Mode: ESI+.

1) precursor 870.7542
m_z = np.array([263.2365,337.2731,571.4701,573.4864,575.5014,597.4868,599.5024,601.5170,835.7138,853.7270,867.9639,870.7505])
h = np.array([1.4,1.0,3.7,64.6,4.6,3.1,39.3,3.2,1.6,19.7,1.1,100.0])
[M+NH4]+ of TG 52:5, C55H96O6 (rule-based lipid annotation). RT 10.0 min.
Peaks:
  571.4701 C37H63O4+
  573.4864 C37H65O4+
  575.5014 C37H67O4+
  597.4868 C39H65O4+
  599.5024 C39H67O4+
  601.5170 C39H69O4+
  853.7270 C55H97O6+
  870.7505 C55H100NO6+ (precursor)

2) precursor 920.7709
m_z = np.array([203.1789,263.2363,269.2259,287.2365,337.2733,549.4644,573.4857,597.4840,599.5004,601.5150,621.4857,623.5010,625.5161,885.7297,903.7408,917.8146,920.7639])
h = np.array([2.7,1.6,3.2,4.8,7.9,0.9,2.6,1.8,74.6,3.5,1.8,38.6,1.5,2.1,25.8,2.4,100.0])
Lipid: TG 56:8 (C59H98O6, [M+NH4]+). Only the total of carbons and double bonds is known. RT 10.0 min.
Peaks:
  269.2259 C20H29+
  287.2365 C20H31O+
  337.2733 C21H37O3+
  599.5004 C39H67O4+
  601.5150 C39H69O4+
  623.5010 C41H67O4+
  903.7408 C59H99O6+
  920.7639 C59H102NO6+ (precursor)

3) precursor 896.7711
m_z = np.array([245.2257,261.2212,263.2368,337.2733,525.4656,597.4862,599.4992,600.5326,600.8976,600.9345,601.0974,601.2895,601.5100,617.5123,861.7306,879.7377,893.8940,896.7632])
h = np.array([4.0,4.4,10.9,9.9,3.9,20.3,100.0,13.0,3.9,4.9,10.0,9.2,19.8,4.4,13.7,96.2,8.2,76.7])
Lipid: TG 54:6 (C57H98O6, [M+NH4]+). RT 10.1 min.
Peaks:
  245.2257 C18H29+
  261.2212 C18H29O+
  263.2368 C18H31O+
  337.2733 C21H37O3+
  597.4862 C39H65O4+
  599.4992 C39H67O4+
  600.5326 C39H70NO3+
  617.5123 C39H69O5+
  861.7306 C57H97O5+
  879.7377 C57H99O6+
  896.7632 C57H102NO6+ (precursor)

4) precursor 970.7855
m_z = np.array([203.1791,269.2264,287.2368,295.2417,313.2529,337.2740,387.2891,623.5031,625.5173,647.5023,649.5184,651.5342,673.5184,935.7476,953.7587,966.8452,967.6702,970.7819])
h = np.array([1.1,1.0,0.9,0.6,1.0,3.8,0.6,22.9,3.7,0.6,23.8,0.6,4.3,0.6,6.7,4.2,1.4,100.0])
[M+NH4]+ of TG 60:11, C63H100O6 (rule-based lipid annotation). RT 10.1 min.
Peaks:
  203.1791 C15H23+
  269.2264 C20H29+
  313.2529 C22H33O+
  337.2740 C21H37O3+
  623.5031 C41H67O4+
  625.5173 C41H69O4+
  649.5184 C43H69O4+
  673.5184 C45H69O4+
  953.7587 C63H101O6+
  970.7819 C63H104NO6+ (precursor)

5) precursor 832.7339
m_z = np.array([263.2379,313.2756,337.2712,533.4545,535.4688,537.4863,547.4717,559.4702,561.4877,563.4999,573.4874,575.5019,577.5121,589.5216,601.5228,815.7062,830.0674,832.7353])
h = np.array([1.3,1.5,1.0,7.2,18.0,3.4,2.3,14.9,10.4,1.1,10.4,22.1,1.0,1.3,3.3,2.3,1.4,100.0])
Lipid: TG 49:3 (C52H94O6, [M+NH4]+). RT 10.1 min.
Peaks:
  263.2379 C18H31O+
  533.4545 C34H61O4+
  535.4688 C34H63O4+
  537.4863 C34H65O4+
  547.4717 C35H63O4+
  559.4702 C36H63O4+
  561.4877 C36H65O4+
  563.4999 C36H67O4+
  573.4874 C37H65O4+
  575.5019 C37H67O4+
  589.5216 C38H69O4+
  832.7353 C52H98NO6+ (precursor)

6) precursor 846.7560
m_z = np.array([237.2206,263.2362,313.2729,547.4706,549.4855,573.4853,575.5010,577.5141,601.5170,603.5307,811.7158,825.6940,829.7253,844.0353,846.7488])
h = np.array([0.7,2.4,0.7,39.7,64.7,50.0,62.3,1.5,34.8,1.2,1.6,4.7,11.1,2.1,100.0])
Level 3: TG 50:3 | C53H96O6 | [M+NH4]+. RT 10.2 min.
Peaks:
  547.4706 C35H63O4+
  549.4855 C35H65O4+
  573.4853 C37H65O4+
  575.5010 C37H67O4+
  601.5170 C39H69O4+
  829.7253 C53H97O6+
  846.7488 C53H100NO6+ (precursor)

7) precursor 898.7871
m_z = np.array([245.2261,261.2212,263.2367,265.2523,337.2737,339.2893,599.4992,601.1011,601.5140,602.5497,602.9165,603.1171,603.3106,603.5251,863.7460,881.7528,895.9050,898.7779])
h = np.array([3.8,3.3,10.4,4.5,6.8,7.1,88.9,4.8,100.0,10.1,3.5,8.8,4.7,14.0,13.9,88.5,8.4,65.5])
Lipid: TG 54:5 (C57H100O6, [M+NH4]+). RT 10.3 min.
Peaks:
  263.2367 C18H31O+
  265.2523 C18H33O+
  337.2737 C21H37O3+
  339.2893 C21H39O3+
  599.4992 C39H67O4+
  602.5497 C39H72NO3+
  603.5251 C38H69NO4+•
  863.7460 C57H99O5+
  898.7779 C57H104NO6+ (precursor)

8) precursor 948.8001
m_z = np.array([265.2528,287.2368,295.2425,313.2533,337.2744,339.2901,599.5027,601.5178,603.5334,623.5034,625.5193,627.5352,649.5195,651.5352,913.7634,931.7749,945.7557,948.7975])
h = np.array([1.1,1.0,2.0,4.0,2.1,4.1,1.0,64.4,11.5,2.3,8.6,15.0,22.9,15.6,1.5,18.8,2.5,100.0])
[M+NH4]+ of TG 58:8, C61H102O6 (rule-based lipid annotation). RT 10.3 min.
Peaks:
  313.2533 C22H33O+
  339.2901 C21H39O3+
  601.5178 C39H69O4+
  603.5334 C39H71O4+
  625.5193 C41H69O4+
  627.5352 C41H71O4+
  649.5195 C43H69O4+
  651.5352 C43H71O4+
  931.7749 C61H103O6+
  948.7975 C61H106NO6+ (precursor)

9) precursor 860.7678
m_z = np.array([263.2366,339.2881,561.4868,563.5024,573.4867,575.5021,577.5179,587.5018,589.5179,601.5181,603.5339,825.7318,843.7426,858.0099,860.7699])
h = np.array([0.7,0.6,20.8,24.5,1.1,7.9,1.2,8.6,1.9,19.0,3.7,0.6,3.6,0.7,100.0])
Level 3: TG 51:3 | C54H98O6 | [M+NH4]+. RT 10.4 min.
Peaks:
  561.4868 C36H65O4+
  563.5024 C36H67O4+
  573.4867 C37H65O4+
  575.5021 C37H67O4+
  577.5179 C37H69O4+
  587.5018 C38H67O4+
  589.5179 C38H69O4+
  601.5181 C39H69O4+
  603.5339 C39H71O4+
  843.7426 C54H99O6+
  860.7699 C54H102NO6+ (precursor)

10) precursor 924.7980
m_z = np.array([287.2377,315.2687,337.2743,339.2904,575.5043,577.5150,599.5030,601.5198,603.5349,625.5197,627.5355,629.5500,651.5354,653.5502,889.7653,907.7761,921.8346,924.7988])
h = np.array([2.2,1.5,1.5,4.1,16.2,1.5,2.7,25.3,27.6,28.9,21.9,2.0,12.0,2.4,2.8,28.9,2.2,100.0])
triacylglycerol; TG 56:6; C59H102O6; [M+NH4]+. RT 10.4 min.
Peaks:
  287.2377 C20H31O+
  315.2687 C22H35O+
  337.2743 C21H37O3+
  339.2904 C21H39O3+
  575.5043 C37H67O4+
  577.5150 C37H69O4+
  599.5030 C39H67O4+
  601.5198 C39H69O4+
  603.5349 C39H71O4+
  625.5197 C41H69O4+
  627.5355 C41H71O4+
  629.5500 C41H73O4+
  651.5354 C43H71O4+
  653.5502 C43H73O4+
  889.7653 C59H101O5+
  907.7761 C59H103O6+
  924.7988 C59H106NO6+ (precursor)

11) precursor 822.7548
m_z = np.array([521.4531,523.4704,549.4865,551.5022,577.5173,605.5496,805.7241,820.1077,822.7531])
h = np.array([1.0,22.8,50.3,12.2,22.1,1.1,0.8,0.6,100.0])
[M+NH4]+ of TG 48:1, C51H96O6 (rule-based lipid annotation). RT 10.4 min.
Peaks:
  523.4704 C33H63O4+
  549.4865 C35H65O4+
  551.5022 C35H67O4+
  577.5173 C37H69O4+
  822.7531 C51H100NO6+ (precursor)

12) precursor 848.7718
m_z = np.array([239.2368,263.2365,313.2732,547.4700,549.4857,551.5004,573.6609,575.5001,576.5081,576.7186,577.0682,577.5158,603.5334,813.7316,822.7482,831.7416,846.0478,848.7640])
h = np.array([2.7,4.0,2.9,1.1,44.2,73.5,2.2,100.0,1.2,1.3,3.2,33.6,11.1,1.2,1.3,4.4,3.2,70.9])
[M+NH4]+ of TG 50:2, C53H98O6 (rule-based lipid annotation). RT 10.4 min.
Peaks:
  263.2365 C18H31O+
  549.4857 C35H65O4+
  551.5004 C35H67O4+
  575.5001 C37H67O4+
  577.5158 C37H69O4+
  603.5334 C39H71O4+
  831.7416 C53H99O6+
  848.7640 C53H102NO6+ (precursor)

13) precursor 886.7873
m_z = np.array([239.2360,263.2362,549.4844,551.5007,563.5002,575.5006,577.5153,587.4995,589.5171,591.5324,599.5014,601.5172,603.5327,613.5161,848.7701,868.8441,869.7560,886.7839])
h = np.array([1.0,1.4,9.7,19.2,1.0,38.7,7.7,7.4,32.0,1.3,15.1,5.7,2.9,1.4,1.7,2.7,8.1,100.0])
triacylglycerol; TG 53:4; C56H100O6; [M+NH4]+. RT 10.4 min.
Peaks:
  549.4844 C35H65O4+
  551.5007 C35H67O4+
  575.5006 C37H67O4+
  577.5153 C37H69O4+
  587.4995 C38H67O4+
  589.5171 C38H69O4+
  599.5014 C39H67O4+
  601.5172 C39H69O4+
  603.5327 C39H71O4+
  848.7701 C53H102NO6+
  869.7560 C56H101O6+
  886.7839 C56H104NO6+ (precursor)

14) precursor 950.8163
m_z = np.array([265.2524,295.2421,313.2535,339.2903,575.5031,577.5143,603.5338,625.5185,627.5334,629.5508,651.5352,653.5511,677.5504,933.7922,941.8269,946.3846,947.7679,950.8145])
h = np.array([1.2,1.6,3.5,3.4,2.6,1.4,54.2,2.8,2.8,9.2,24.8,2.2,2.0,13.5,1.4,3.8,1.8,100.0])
Lipid: TG 58:7 (C61H104O6, [M+NH4]+). Sum composition; the individual chains are not resolved. RT 10.5 min.
Peaks:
  313.2535 C22H33O+
  339.2903 C21H39O3+
  575.5031 C37H67O4+
  603.5338 C39H71O4+
  625.5185 C41H69O4+
  627.5334 C41H71O4+
  629.5508 C41H73O4+
  651.5352 C43H71O4+
  653.5511 C43H73O4+
  933.7922 C61H105O6+
  950.8145 C61H108NO6+ (precursor)

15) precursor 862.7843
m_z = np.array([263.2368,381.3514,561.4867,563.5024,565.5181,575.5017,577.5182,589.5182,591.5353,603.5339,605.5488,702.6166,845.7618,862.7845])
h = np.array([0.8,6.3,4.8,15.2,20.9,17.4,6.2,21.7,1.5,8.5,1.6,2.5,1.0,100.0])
triacylglycerol; TG 51:2; C54H100O6; [M+NH4]+. RT 10.6 min.
Peaks:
  381.3514 C28H45+
  561.4867 C36H65O4+
  563.5024 C36H67O4+
  565.5181 C36H69O4+
  575.5017 C37H67O4+
  577.5182 C37H69O4+
  589.5182 C38H69O4+
  591.5353 C38H71O4+
  603.5339 C39H71O4+
  605.5488 C39H73O4+
  702.6166 C45H82O5+•
  845.7618 C54H101O6+
  862.7845 C54H104NO6+ (precursor)

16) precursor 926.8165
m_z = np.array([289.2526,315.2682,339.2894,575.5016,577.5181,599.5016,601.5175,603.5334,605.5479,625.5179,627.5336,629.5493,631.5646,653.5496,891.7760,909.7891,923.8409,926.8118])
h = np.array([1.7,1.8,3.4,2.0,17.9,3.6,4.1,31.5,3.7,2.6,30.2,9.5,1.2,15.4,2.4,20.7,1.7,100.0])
triacylglycerol; TG 56:5; C59H104O6; [M+NH4]+. RT 10.6 min.
Peaks:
  289.2526 C20H33O+
  315.2682 C22H35O+
  339.2894 C21H39O3+
  575.5016 C37H67O4+
  577.5181 C37H69O4+
  599.5016 C39H67O4+
  601.5175 C39H69O4+
  603.5334 C39H71O4+
  605.5479 C39H73O4+
  625.5179 C41H69O4+
  627.5336 C41H71O4+
  629.5493 C41H73O4+
  653.5496 C43H73O4+
  891.7760 C59H103O5+
  909.7891 C59H105O6+
  926.8118 C59H108NO6+ (precursor)

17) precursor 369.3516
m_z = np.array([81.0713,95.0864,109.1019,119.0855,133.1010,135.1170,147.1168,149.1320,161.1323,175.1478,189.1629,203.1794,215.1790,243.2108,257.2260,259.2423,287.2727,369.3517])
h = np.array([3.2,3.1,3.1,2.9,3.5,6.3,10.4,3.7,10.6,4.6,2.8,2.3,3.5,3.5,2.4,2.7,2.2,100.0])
Composition C27H45+; not identified further. Class: Steroids and steroid derivatives. Confidence 1.00. RT 10.6 min.
Peaks:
  95.0864 C7H11+
  109.1019 C8H13+
  119.0855 C9H11+
  133.1010 C10H13+
  135.1170 C10H15+
  147.1168 C11H15+
  149.1320 C11H17+
  161.1323 C12H17+
  175.1478 C13H19+
  189.1629 C14H21+
  203.1794 C15H23+
  215.1790 C16H23+
  243.2108 C18H27+
  257.2260 C19H29+
  259.2423 C19H31+
  287.2727 C21H35+
  369.3517 C27H45+ (precursor)

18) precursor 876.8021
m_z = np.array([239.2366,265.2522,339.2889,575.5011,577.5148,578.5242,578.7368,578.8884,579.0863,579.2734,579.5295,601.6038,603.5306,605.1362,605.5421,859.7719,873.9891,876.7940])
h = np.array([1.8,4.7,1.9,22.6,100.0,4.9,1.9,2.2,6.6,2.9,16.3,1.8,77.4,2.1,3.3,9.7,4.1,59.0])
triacylglycerol; TG 52:2; C55H102O6; [M+NH4]+. RT 10.6 min.
Peaks:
  265.2522 C18H33O+
  575.5011 C37H67O4+
  603.5306 C39H71O4+
  859.7719 C55H103O6+
  876.7940 C55H106NO6+ (precursor)

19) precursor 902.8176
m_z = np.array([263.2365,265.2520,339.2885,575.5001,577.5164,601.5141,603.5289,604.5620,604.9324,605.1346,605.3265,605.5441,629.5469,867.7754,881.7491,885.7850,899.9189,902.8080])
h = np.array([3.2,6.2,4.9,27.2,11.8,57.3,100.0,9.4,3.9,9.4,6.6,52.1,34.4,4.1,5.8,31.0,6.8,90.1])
Level 3: TG 54:3 | C57H104O6 | [M+NH4]+. RT 10.7 min.
Peaks:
  265.2520 C18H33O+
  339.2885 C21H39O3+
  575.5001 C37H67O4+
  577.5164 C37H69O4+
  604.5620 C39H74NO3+
  629.5469 C41H73O4+
  867.7754 C57H103O5+
  885.7850 C57H105O6+
  902.8080 C57H108NO6+ (precursor)

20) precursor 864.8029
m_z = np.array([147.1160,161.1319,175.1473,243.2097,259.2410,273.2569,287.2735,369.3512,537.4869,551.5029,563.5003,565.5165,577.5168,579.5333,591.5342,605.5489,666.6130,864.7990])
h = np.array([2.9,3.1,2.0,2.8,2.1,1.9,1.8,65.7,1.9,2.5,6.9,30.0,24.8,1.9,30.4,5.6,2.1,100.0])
triacylglycerol; TG 51:1; C54H102O6; [M+NH4]+. RT 10.8 min.
Peaks:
  147.1160 C11H15+
  161.1319 C12H17+
  243.2097 C18H27+
  369.3512 C27H45+
  563.5003 C36H67O4+
  565.5165 C36H69O4+
  577.5168 C37H69O4+
  591.5342 C38H71O4+
  605.5489 C39H73O4+
  864.7990 C54H106NO6+ (precursor)

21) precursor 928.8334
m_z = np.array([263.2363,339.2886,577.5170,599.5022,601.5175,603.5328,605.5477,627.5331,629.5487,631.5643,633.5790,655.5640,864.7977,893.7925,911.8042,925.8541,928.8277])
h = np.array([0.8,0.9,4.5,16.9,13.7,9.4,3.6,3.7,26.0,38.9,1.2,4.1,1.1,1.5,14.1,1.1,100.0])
Level 3: TG 56:4 | C59H106O6 | [M+NH4]+. RT 10.8 min.
Peaks:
  577.5170 C37H69O4+
  599.5022 C39H67O4+
  601.5175 C39H69O4+
  603.5328 C39H71O4+
  605.5477 C39H73O4+
  627.5331 C41H71O4+
  629.5487 C41H73O4+
  631.5643 C41H75O4+
  655.5640 C43H75O4+
  911.8042 C59H107O6+
  928.8277 C59H110NO6+ (precursor)

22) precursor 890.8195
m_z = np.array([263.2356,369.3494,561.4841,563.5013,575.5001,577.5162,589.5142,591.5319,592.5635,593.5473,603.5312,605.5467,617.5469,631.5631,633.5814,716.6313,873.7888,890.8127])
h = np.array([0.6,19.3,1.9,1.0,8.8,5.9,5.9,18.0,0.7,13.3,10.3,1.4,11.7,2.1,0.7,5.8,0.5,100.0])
triacylglycerol; TG 53:2; C56H104O6; [M+NH4]+. RT 10.8 min.
Peaks:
  369.3494 C27H45+
  561.4841 C36H65O4+
  563.5013 C36H67O4+
  575.5001 C37H67O4+
  577.5162 C37H69O4+
  591.5319 C38H71O4+
  593.5473 C38H73O4+
  603.5312 C39H71O4+
  605.5467 C39H73O4+
  617.5469 C40H73O4+
  631.5631 C41H75O4+
  716.6313 C46H84O5+•
  890.8127 C56H108NO6+ (precursor)

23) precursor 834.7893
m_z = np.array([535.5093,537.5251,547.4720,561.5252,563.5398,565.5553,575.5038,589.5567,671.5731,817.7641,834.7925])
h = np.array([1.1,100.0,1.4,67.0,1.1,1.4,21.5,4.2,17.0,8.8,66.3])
Likely formula C53H100O5 ([M+NH4]+, ion C53H104NO5+). Class: Glycerolipids. Confidence 0.98. RT 10.8 min.
Peaks:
  537.5251 C35H69O3+
  561.5252 C37H69O3+
  589.5567 C39H73O3+
  817.7641 C53H101O5+
  834.7925 C53H104NO5+ (precursor)

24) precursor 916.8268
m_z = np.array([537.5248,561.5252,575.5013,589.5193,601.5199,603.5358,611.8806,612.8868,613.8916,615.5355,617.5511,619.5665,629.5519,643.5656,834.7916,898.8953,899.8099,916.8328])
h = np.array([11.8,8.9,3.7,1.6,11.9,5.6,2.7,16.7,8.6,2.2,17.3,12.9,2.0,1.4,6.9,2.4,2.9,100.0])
Composition C58H110NO6+; not identified further. Class: Glycerolipids. Confidence 0.99. RT 10.9 min.
Peaks:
  537.5248 C35H69O3+
  561.5252 C37H69O3+
  575.5013 C37H67O4+
  589.5193 C38H69O4+
  601.5199 C39H69O4+
  603.5358 C39H71O4+
  615.5355 C40H71O4+
  617.5511 C40H73O4+
  619.5665 C40H75O4+
  629.5519 C41H73O4+
  643.5656 C42H75O4+
  834.7916 C53H104NO5+
  899.8099 C58H107O6+
  916.8328 C58H110NO6+ (precursor)

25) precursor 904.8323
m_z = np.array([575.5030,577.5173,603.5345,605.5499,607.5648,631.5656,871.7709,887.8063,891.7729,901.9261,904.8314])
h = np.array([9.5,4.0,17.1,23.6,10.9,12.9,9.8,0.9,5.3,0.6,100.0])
triacylglycerol; TG 54:2; C57H106O6; [M+NH4]+. RT 10.9 min.
Peaks:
  575.5030 C37H67O4+
  577.5173 C37H69O4+
  603.5345 C39H71O4+
  605.5499 C39H73O4+
  607.5648 C39H75O4+
  631.5656 C41H75O4+
  904.8314 C57H110NO6+ (precursor)

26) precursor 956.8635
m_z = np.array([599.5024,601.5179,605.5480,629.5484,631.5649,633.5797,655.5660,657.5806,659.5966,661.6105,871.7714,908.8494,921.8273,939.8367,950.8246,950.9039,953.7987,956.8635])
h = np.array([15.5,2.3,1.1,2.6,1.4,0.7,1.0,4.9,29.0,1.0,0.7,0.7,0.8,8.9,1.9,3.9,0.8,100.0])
Level 3: TG 58:4 | C61H110O6 | [M+NH4]+. RT 11.0 min.
Peaks:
  599.5024 C39H67O4+
  601.5179 C39H69O4+
  629.5484 C41H73O4+
  631.5649 C41H75O4+
  657.5806 C43H77O4+
  659.5966 C43H79O4+
  939.8367 C61H111O6+
  956.8635 C61H114NO6+ (precursor)

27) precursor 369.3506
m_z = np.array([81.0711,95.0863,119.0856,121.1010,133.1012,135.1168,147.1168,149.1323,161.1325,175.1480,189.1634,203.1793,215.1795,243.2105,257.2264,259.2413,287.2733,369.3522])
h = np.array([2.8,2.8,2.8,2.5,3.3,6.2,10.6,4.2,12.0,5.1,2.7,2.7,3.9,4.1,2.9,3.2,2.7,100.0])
Composition C27H45+; not identified further. Confidence 1.00. RT 11.0 min.
Peaks:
  95.0863 C7H11+
  119.0856 C9H11+
  121.1010 C9H13+
  133.1012 C10H13+
  135.1168 C10H15+
  147.1168 C11H15+
  149.1323 C11H17+
  161.1325 C12H17+
  175.1480 C13H19+
  189.1634 C14H21+
  203.1793 C15H23+
  215.1795 C16H23+
  243.2105 C18H27+
  257.2264 C19H29+
  259.2413 C19H31+
  287.2733 C21H35+
  369.3522 C27H45+ (precursor)

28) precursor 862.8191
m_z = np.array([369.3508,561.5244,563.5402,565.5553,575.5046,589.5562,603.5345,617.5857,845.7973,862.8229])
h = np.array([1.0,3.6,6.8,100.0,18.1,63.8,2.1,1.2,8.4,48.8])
Tentative composition C55H108NO5+. RT 11.1 min.
Peaks:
  563.5402 C37H71O3+
  565.5553 C37H73O3+
  589.5562 C39H73O3+
  845.7973 C55H105O5+
  862.8229 C55H108NO5+ (precursor)

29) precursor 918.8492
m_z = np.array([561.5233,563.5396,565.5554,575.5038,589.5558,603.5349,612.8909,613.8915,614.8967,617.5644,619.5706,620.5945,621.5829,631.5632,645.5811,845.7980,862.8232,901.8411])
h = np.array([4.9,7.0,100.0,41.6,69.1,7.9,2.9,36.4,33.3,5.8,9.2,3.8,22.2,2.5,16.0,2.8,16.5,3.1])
triacylglycerol; TG 55:2; C58H108O6; [M+NH4]+. RT 11.1 min.
Peaks:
  561.5233 C37H69O3+
  563.5396 C37H71O3+
  565.5554 C37H73O3+
  575.5038 C37H67O4+
  589.5558 C39H73O3+
  603.5349 C39H71O4+
  621.5829 C40H77O4+
  645.5811 C42H77O4+
  862.8232 C55H108NO5+

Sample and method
Species: Mus musculus
Preparation in this study: Plasma from 10-month-old offspring analysed by untargeted QTOF LC-MS; pooled plasma, experiment pool and lipid standard runs included.
Time: 10 months
Treatment: maternal control diet, no BPA
Material: plasma
Study: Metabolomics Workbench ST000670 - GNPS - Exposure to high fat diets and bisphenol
